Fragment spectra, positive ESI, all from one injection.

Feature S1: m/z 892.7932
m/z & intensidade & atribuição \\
573.4834 & 7 &  \\
575.5021 & 48 & C37H67O4+ \\
577.5158 & 23 & C37H69O4+ \\
592.5012 & 6 &  \\
593.5086 & 11 &  \\
601.5165 & 12 &  \\
603.5341 & 42 & C39H71O4+ \\
857.7561 & 38 & C55H101O6+ loss of H2O + NH3 \\
875.7583 & 14 &  \\
892.7816 & 100 &  \\
Result: Ion C55H106NO7+, likely [M+NH4]+ of C55H102O7; structure open. Class: Glycerolipids. Elutes at 9.5 min.

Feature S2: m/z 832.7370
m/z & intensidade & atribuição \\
533.4553 & 9 & C34H61O4+ \\
535.4709 & 16 & C34H63O4+ \\
537.4870 & 13 & C34H65O4+ \\
559.4704 & 14 & C36H63O4+ \\
573.4859 & 12 & C37H65O4+ \\
575.5023 & 26 & C37H67O4+ \\
589.5165 & 7 & C38H69O4+ \\
603.5317 & 7 & C39H71O4+ \\
815.7065 & 6 &  \\
832.7358 & 100 & C52H98NO6+ (precursor) \\
Result: Lipid: TG 49:3 (C52H94O6, [M+NH4]+). Elutes at 10.0 min.

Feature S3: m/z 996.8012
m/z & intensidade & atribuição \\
116.1438 & 3 &  \\
429.3698 & 2 &  \\
430.3754 & 2 &  \\
431.3850 & 1 &  \\
623.5112 & 1 &  \\
649.5193 & 12 & C43H69O4+ \\
651.5340 & 14 & C43H71O4+ \\
697.5195 & 3 & C47H69O4+ \\
979.7801 & 3 & C65H103O6+ loss of NH3 \\
996.8007 & 100 & C65H106NO6+ (precursor) \\
Result: Ion formula C65H106NO6+; adduct and structure open. Class: Glycerolipids. Elutes at 10.1 min.

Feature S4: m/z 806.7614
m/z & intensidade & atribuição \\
184.0728 & 15 & C9H12O4+• \\
507.4769 & 44 & C33H63O3+ \\
509.4918 & 69 & C33H65O3+ \\
533.4891 & 27 &  \\
537.5205 & 13 &  \\
561.5196 & 36 &  \\
563.5391 & 24 & C37H71O3+ \\
589.5546 & 81 & C39H73O3+ \\
789.7290 & 22 & C51H97O5+ loss of NH3 \\
806.7549 & 100 & C51H100NO5+ (precursor) \\
Result: Ion C51H100NO5+, likely [M+NH4]+ of C51H96O5; structure open. Class: Glycerolipids. Elutes at 10.5 min.

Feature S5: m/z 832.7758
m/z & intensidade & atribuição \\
533.4880 & 12 &  \\
535.5120 & 22 &  \\
537.5231 & 49 & C35H69O3+ \\
559.5061 & 48 & C37H67O3+ \\
561.5197 & 11 &  \\
563.5359 & 10 &  \\
573.4850 & 11 &  \\
587.5411 & 13 & C39H71O3+ \\
815.7462 & 13 & C53H99O5+ loss of NH3 \\
832.7656 & 100 & C53H102NO5+ (precursor) \\
Result: Tentative composition C53H102NO5+. Elutes at 10.5 min.

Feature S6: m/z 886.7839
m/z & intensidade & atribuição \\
565.5168 & 4 & C36H69O4+ \\
587.4990 & 10 &  \\
589.5161 & 15 & C38H69O4+ \\
591.5322 & 6 & C38H71O4+ \\
599.5001 & 11 & C39H67O4+ \\
601.5151 & 5 &  \\
613.5144 & 3 &  \\
868.8454 & 20 &  \\
869.7553 & 8 & C56H101O6+ loss of NH3 \\
886.7815 & 100 & C56H104NO6+ (precursor) \\
Result: triacylglycerol; TG 53:4; C56H100O6; [M+NH4]+. Elutes at 10.3 min.

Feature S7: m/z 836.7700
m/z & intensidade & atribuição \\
535.4698 & 10 & C34H63O4+ \\
537.4864 & 21 & C34H65O4+ \\
549.4847 & 6 & C35H65O4+ \\
551.5015 & 11 & C35H67O4+ \\
563.5013 & 31 & C36H67O4+ \\
565.5151 & 6 &  \\
577.5163 & 14 & C37H69O4+ \\
579.5324 & 23 & C37H71O4+ \\
591.5333 & 5 & C38H71O4+ \\
836.7656 & 100 & C52H102NO6+ (precursor) \\
Result: Lipid: TG 49:1 (C52H98O6, [M+NH4]+). Elutes at 10.5 min.

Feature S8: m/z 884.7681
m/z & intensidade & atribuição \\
88.1133 & 12 &  \\
573.4854 & 100 & C37H65O4+ \\
575.5015 & 29 & C37H67O4+ \\
587.4644 & 4 &  \\
597.4876 & 4 & C39H65O4+ \\
599.5079 & 4 &  \\
601.5173 & 20 & C39H69O4+ \\
613.4846 & 3 &  \\
625.5174 & 13 & C41H69O4+ \\
867.7042 & 30 &  \\
Result: Ion formula C56H102NO6+; adduct and structure open. Class: Glycerolipids. Elutes at 9.5 min.

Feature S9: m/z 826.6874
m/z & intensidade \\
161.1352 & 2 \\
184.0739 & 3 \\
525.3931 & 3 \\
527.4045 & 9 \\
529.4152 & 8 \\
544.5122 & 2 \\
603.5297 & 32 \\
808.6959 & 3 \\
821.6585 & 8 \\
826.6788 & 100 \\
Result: No annotation. Elutes at 9.7 min.

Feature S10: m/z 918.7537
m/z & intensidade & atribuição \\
311.2434 & 4 &  \\
573.4859 & 41 & C37H65O4+ \\
597.4870 & 9 & C39H65O4+ \\
599.5013 & 6 & C39H67O4+ \\
621.4864 & 7 & C41H65O4+ \\
623.5027 & 7 & C41H67O4+ \\
645.4853 & 7 & C43H65O4+ \\
647.5015 & 8 & C43H67O4+ \\
901.7266 & 12 & C59H97O6+ loss of NH3 \\
918.7501 & 100 & C59H100NO6+ (precursor) \\
Result: Lipid: TG 56:9 (C59H96O6, [M+NH4]+). Only the total of carbons and double bonds is known. Elutes at 9.8 min.

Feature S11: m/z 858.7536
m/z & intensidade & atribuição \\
559.4721 & 16 & C36H63O4+ \\
561.4875 & 26 & C36H65O4+ \\
563.5026 & 12 & C36H67O4+ \\
573.4860 & 5 & C37H65O4+ \\
585.4855 & 6 & C38H65O4+ \\
587.5021 & 3 & C38H67O4+ \\
599.5026 & 13 & C39H67O4+ \\
601.5187 & 29 & C39H69O4+ \\
841.7287 & 11 & C54H97O6+ loss of NH3 \\
858.7519 & 100 & C54H100NO6+ (precursor) \\
Result: Level 3: TG 51:4 | C54H96O6 | [M+NH4]+. Sum composition; the individual chains are not resolved. Elutes at 10.1 min.

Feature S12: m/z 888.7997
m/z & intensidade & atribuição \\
88.1139 & 36 &  \\
575.5013 & 25 & C37H67O4+ \\
577.5172 & 68 & C37H69O4+ \\
589.4830 & 2 &  \\
601.5181 & 21 & C39H69O4+ \\
603.5328 & 6 & C39H71O4+ \\
615.4970 & 4 &  \\
871.7354 & 15 &  \\
888.7874 & 100 &  \\
Result: Ion formula C56H106NO6+; adduct and structure open. Elutes at 9.9 min.

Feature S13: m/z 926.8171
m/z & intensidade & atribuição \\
287.2368 & 3 & C20H31O+ \\
577.5186 & 8 & C37H69O4+ \\
579.5325 & 5 & C37H71O4+ \\
603.5334 & 11 & C39H71O4+ \\
605.5489 & 30 & C39H73O4+ \\
625.5170 & 14 & C41H69O4+ \\
627.5331 & 17 & C41H71O4+ \\
653.5486 & 10 & C43H73O4+ \\
909.7867 & 17 & C59H105O6+ loss of NH3 \\
926.8115 & 100 & C59H108NO6+ (precursor) \\
Result: triacylglycerol; TG 56:5; C59H104O6; [M+NH4]+. Sum composition; the individual chains are not resolved. Elutes at 10.5 min.

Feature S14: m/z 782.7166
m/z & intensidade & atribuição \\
184.0732 & 7 & C9H12O4+• \\
481.4257 & 9 & C30H57O4+ \\
495.4369 & 27 &  \\
509.4566 & 40 & C32H61O4+ \\
523.4713 & 20 & C33H63O4+ \\
537.4844 & 23 & C34H65O4+ \\
551.4990 & 4 &  \\
565.5176 & 35 & C36H69O4+ \\
593.5457 & 3 &  \\
782.7212 & 100 & C48H96NO6+ (precursor) \\
Result: Tentative composition C48H96NO6+. Elutes at 10.2 min.

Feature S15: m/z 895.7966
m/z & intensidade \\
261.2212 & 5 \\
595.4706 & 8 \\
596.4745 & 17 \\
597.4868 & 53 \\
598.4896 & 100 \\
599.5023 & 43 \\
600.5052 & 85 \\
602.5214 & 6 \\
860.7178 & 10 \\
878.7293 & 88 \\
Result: Unassigned. Elutes at 9.8 min.

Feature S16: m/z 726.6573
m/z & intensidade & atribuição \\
439.3776 & 14 & C27H51O4+ \\
453.3954 & 29 & C28H53O4+ \\
467.4093 & 22 & C29H55O4+ \\
481.4245 & 17 & C30H57O4+ \\
495.4387 & 6 & C31H59O4+ \\
509.4555 & 34 & C32H61O4+ \\
523.4774 & 5 &  \\
537.4880 & 20 & C34H65O4+ loss of C10H23NO2 \\
565.5179 & 6 & C36H69O4+ loss of C8H19NO2 \\
726.6597 & 100 & C44H88NO6+ (precursor) \\
Result: Lipid: TG 41:0 (C44H84O6, [M+NH4]+). Elutes at 9.6 min.

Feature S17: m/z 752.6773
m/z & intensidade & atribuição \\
453.3921 & 22 & C28H53O4+ \\
467.4073 & 10 & C29H55O4+ \\
479.4080 & 14 & C30H55O4+ \\
481.4240 & 7 & C30H57O4+ \\
493.4239 & 13 & C31H57O4+ \\
495.4392 & 8 & C31H59O4+ \\
507.4384 & 9 & C32H59O4+ \\
535.4717 & 17 & C34H63O4+ \\
563.5010 & 14 & C36H67O4+ loss of C10H23NO2 \\
752.6765 & 100 & C46H90NO6+ (precursor) \\
Result: [M+NH4]+ of TG 43:1, C46H86O6 (rule-based lipid annotation). Elutes at 9.6 min.

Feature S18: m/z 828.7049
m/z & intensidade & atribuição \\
184.0746 & 4 & C12H10NO+ \\
264.2695 & 7 & C18H34N+ \\
507.4376 & 12 & C32H59O4+ \\
544.5086 & 13 & C36H66NO2+ \\
548.5383 & 4 & C36H70NO2+ \\
599.5038 & 7 & C39H67O4+ \\
769.4919 & 4 &  \\
810.7790 & 3 &  \\
811.6942 & 4 &  \\
828.7003 & 100 & C52H94NO6+ (precursor) \\
Result: Level 4: C52H94NO6+. Elutes at 9.8 min.

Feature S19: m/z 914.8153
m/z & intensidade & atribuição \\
88.1137 & 11 &  \\
601.5146 & 7 &  \\
603.5318 & 100 & C39H71O4+ \\
615.4960 & 7 & C39H67O5+ \\
897.7493 & 20 &  \\
Result: Ion C58H108NO6+, likely [M+NH4]+ of C58H104O6; structure open. Class: Glycerolipids. Elutes at 10.0 min.

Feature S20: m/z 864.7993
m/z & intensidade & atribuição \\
88.1133 & 55 &  \\
551.5012 & 4 & C35H67O4+ \\
577.5186 & 19 & C37H69O4+ \\
605.5513 & 6 & C39H73O4+ \\
864.7957 & 100 & C54H106NO6+ (precursor) \\
Result: Formula only (level 4): ion C54H106NO6+; adduct uncertain. Elutes at 10.0 min.

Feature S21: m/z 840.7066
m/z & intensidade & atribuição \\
519.4377 & 21 & C33H59O4+ \\
521.4543 & 29 & C33H61O4+ \\
541.4229 & 9 & C35H57O4+ \\
543.4367 & 7 &  \\
575.5020 & 6 & C37H67O4+ \\
597.4844 & 6 & C39H65O4+ \\
599.5002 & 9 & C39H67O4+ \\
623.5007 & 7 & C41H67O4+ \\
823.6781 & 13 & C53H91O6+ loss of NH3 \\
840.7023 & 100 & C53H94NO6+ (precursor) \\
Result: [M+NH4]+ of TG 50:6, C53H90O6 (rule-based lipid annotation). Elutes at 9.6 min.

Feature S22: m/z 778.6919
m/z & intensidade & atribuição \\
479.4086 & 8 & C30H55O4+ \\
481.4250 & 35 & C30H57O4+ \\
505.4245 & 7 & C32H57O4+ \\
519.4402 & 20 & C33H59O4+ \\
521.4544 & 6 & C33H61O4+ \\
561.4868 & 24 & C36H65O4+ \\
575.5027 & 6 & C37H67O4+ \\
589.5184 & 7 & C38H69O4+ loss of C10H23NO2 \\
743.6194 & 8 &  \\
778.6901 & 100 & C48H92NO6+ (precursor) \\
Result: triacylglycerol; TG 45:2; C48H88O6; [M+NH4]+. Only the total of carbons and double bonds is known. Elutes at 9.7 min.

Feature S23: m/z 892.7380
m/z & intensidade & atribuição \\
571.4716 & 4 & C37H63O4+ \\
573.4875 & 7 & C37H65O4+ \\
577.5175 & 4 & C37H69O4+ \\
593.5117 & 6 & C37H69O5+ \\
595.4707 & 11 & C39H63O4+ \\
597.4872 & 13 & C39H65O4+ \\
599.5012 & 6 & C39H67O4+ \\
619.5243 & 4 &  \\
875.7111 & 11 & C57H95O6+ loss of NH3 \\
892.7368 & 100 & C57H98NO6+ (precursor) \\
Result: Level 3: TG 54:8 | C57H94O6 | [M+NH4]+. Only the total of carbons and double bonds is known. Elutes at 9.7 min.

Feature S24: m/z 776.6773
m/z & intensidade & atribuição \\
477.3910 & 4 & C30H53O4+ \\
479.4059 & 12 &  \\
481.4244 & 14 & C30H57O4+ \\
491.4072 & 4 & C31H55O4+ \\
517.4249 & 9 & C33H57O4+ \\
519.4387 & 7 & C33H59O4+ \\
559.4676 & 12 &  \\
587.4985 & 4 &  \\
759.6494 & 6 & C48H87O6+ loss of NH3 \\
776.6733 & 100 & C48H90NO6+ (precursor) \\
Result: [M+NH4]+ of TG 45:3, C48H86O6 (rule-based lipid annotation). Elutes at 9.4 min.

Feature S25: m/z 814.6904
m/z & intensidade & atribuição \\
515.4078 & 3 & C33H55O4+ \\
517.4233 & 28 & C33H57O4+ \\
519.4390 & 23 & C33H59O4+ \\
543.4372 & 5 &  \\
571.4701 & 3 & C37H63O4+ \\
573.4858 & 14 & C37H65O4+ \\
597.4850 & 20 & C39H65O4+ \\
599.5010 & 16 & C39H67O4+ \\
797.6636 & 17 & C51H89O6+ loss of NH3 \\
814.6874 & 100 & C51H92NO6+ (precursor) \\
Result: Level 3: TG 48:5 | C51H88O6 | [M+NH4]+. Only the total of carbons and double bonds is known. Elutes at 9.5 min.

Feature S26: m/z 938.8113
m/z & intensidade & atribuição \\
88.1133 & 11 &  \\
577.5127 & 2 &  \\
601.5107 & 4 &  \\
603.5339 & 21 &  \\
623.4987 & 4 & C39H68NaO4+ \\
625.5172 & 6 & C39H70NaO4+ \\
627.5345 & 7 &  \\
639.5002 & 2 &  \\
921.7571 & 6 &  \\
938.8000 & 100 &  \\
Result: Ion formula C58H109NNaO6+; adduct and structure open. This ion alone may not settle the call. Elutes at 9.8 min.

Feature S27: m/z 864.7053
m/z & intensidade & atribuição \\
519.4384 & 13 & C33H59O4+ \\
543.4397 & 11 & C35H59O4+ \\
545.4515 & 6 &  \\
551.5005 & 3 & C35H67O4+ \\
565.4785 & 5 &  \\
577.5182 & 4 & C37H69O4+ \\
591.4969 & 11 & C37H67O5+ \\
623.4996 & 6 & C41H67O4+ \\
847.6766 & 7 & C55H91O6+ loss of NH3 \\
864.7072 & 100 & C55H94NO6+ (precursor) \\
Result: [M+NH4]+ of TG 52:8, C55H90O6 (rule-based lipid annotation). Sum composition; the individual chains are not resolved. Elutes at 9.5 min.

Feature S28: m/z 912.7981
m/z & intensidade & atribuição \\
88.1134 & 4 &  \\
599.4998 & 3 &  \\
601.5170 & 100 & C39H69O4+ \\
603.5323 & 14 & C39H71O4+ \\
613.4817 & 5 & C39H65O5+ \\
615.4936 & 4 &  \\
895.7339 & 23 &  \\
Result: Ion C58H106NO6+, likely [M+NH4]+ of C58H102O6; structure open. Class: Glycerolipids. Elutes at 9.8 min.

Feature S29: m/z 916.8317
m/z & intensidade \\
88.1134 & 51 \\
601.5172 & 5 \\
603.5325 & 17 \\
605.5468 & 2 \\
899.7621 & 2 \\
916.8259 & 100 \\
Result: No annotation. Elutes at 10.1 min.

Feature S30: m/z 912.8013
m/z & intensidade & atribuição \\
599.5031 & 5 & C39H67O4+ \\
608.8581 & 4 &  \\
609.8661 & 4 &  \\
610.8719 & 3 &  \\
613.5173 & 6 & C40H69O4+ \\
615.5319 & 12 & C40H71O4+ \\
625.5162 & 3 & C41H69O4+ \\
894.8603 & 23 &  \\
895.7704 & 9 & C58H103O6+ loss of NH3 \\
912.7951 & 100 & C58H106NO6+ (precursor) \\
Result: Level 3: TG 55:5 | C58H102O6 | [M+NH4]+. Elutes at 10.3 min.

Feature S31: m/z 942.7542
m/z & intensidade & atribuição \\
285.2216 & 1 & C20H29O+ \\
337.2728 & 5 & C21H37O3+ \\
339.2895 & 1 & C21H39O3+ \\
597.4853 & 7 & C39H65O4+ \\
621.4861 & 18 & C41H65O4+ \\
623.5015 & 22 & C41H67O4+ \\
645.4849 & 5 & C43H65O4+ \\
647.5033 & 3 & C43H67O4+ \\
925.7265 & 8 & C61H97O6+ loss of NH3 \\
942.7507 & 100 & C61H100NO6+ (precursor) \\
Result: Level 3: TG 58:11 | C61H96O6 | [M+NH4]+. Only the total of carbons and double bonds is known. Elutes at 9.7 min.

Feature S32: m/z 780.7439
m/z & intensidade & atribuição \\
481.4591 & 37 & C31H61O3+ \\
495.4406 & 14 & C31H59O4+ \\
507.4753 & 46 & C33H63O3+ \\
509.4896 & 8 & C33H65O3+ \\
521.4536 & 10 &  \\
535.5083 & 7 & C35H67O3+ \\
563.5364 & 100 & C37H71O3+ \\
591.5671 & 8 &  \\
763.7136 & 21 & C49H95O5+ loss of NH3 \\
780.7410 & 64 & C49H98NO5+ (precursor) \\
Result: Ion C49H98NO5+, likely [M+NH4]+ of C49H94O5; structure open. Class: Glycerolipids. Elutes at 10.5 min.

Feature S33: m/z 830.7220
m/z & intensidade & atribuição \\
531.4375 & 8 & C34H59O4+ \\
533.4565 & 11 & C34H61O4+ \\
535.4688 & 6 & C34H63O4+ \\
559.4713 & 3 & C36H63O4+ \\
573.4844 & 10 & C37H65O4+ \\
587.5028 & 5 & C38H67O4+ \\
589.5180 & 9 & C38H69O4+ \\
601.5169 & 21 & C39H69O4+ \\
813.6925 & 5 & C52H93O6+ loss of NH3 \\
830.7200 & 100 & C52H96NO6+ (precursor) \\
Result: Level 3: TG 49:4 | C52H92O6 | [M+NH4]+. Only the total of carbons and double bonds is known. Elutes at 9.8 min.

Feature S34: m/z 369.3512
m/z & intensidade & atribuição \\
81.0714 & 6 &  \\
95.0859 & 6 & C7H11+ \\
109.1020 & 6 & C8H13+ \\
133.1013 & 6 & C10H13+ \\
135.1176 & 9 & C10H15+ \\
147.1167 & 13 & C11H15+ \\
161.1322 & 13 & C12H17+ \\
175.1481 & 5 & C13H19+ loss of C14H26 \\
215.1776 & 5 &  \\
369.3501 & 100 & C27H45+ (precursor) \\
Result: Ion formula C27H45+; adduct and structure open. Class: Steroids and steroid derivatives. Elutes at 10.3 min.

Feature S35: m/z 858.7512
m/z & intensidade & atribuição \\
88.1136 & 26 &  \\
184.0739 & 6 &  \\
547.4716 & 100 & C35H63O4+ \\
549.4855 & 30 & C35H65O4+ \\
573.4884 & 6 & C37H65O4+ \\
575.4998 & 31 & C37H67O4+ \\
599.5024 & 25 & C39H67O4+ \\
601.5157 & 13 & C39H69O4+ \\
793.5482 & 6 &  \\
841.6909 & 28 &  \\
Result: Ion formula C54H100NO6+; adduct and structure open. Class: Glycerolipids. Elutes at 9.4 min.

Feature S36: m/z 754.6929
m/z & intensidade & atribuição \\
453.3920 & 5 & C28H53O4+ \\
467.4089 & 17 & C29H55O4+ \\
481.4232 & 33 & C30H57O4+ \\
495.4407 & 23 & C31H59O4+ \\
509.4568 & 13 & C32H61O4+ \\
523.4708 & 3 & C33H63O4+ \\
537.4858 & 30 & C34H65O4+ \\
551.5027 & 4 & C35H67O4+ \\
565.5185 & 13 & C36H69O4+ loss of C10H23NO2 \\
754.6902 & 100 & C46H92NO6+ (precursor) \\
Result: Lipid: TG 43:0 (C46H88O6, [M+NH4]+). Only the total of carbons and double bonds is known. Elutes at 9.9 min.

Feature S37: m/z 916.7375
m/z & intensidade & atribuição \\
571.4718 & 12 & C37H63O4+ \\
595.4706 & 7 & C39H63O4+ \\
597.4854 & 9 & C39H65O4+ \\
601.5189 & 3 & C39H69O4+ \\
603.5335 & 3 & C39H71O4+ \\
617.5110 & 9 & C39H69O5+ \\
621.4870 & 3 & C41H65O4+ \\
645.4863 & 3 & C43H65O4+ \\
899.7305 & 10 & C59H97NO5+• \\
916.7388 & 100 & C59H98NO6+ (precursor) \\
Result: Ion formula C59H98NO6+; adduct and structure open. Class: Glycerolipids. Elutes at 9.6 min.

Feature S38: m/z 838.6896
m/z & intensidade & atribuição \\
493.4226 & 16 & C31H57O4+ \\
517.4235 & 10 & C33H57O4+ \\
519.4391 & 10 & C33H59O4+ \\
539.4070 & 3 & C35H55O4+ \\
565.4797 & 3 & C35H65O5+ \\
567.4383 & 3 & C37H59O4+ \\
597.4870 & 5 & C39H65O4+ \\
623.5015 & 5 & C41H67O4+ \\
821.6647 & 8 & C53H89O6+ loss of NH3 \\
838.6875 & 100 & C53H92NO6+ (precursor) \\
Result: Level 3: TG 50:7 | C53H88O6 | [M+NH4]+. Elutes at 9.4 min.

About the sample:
Organism or sample type: Homo sapiens
Run details: method: positive mode; material: postmortem serum; clinical group: Sudden Infant Death Syndrome
Study: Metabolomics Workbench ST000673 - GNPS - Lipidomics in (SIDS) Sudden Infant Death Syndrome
Tags: Metabolomics Workbench, ST000673, MS analysis
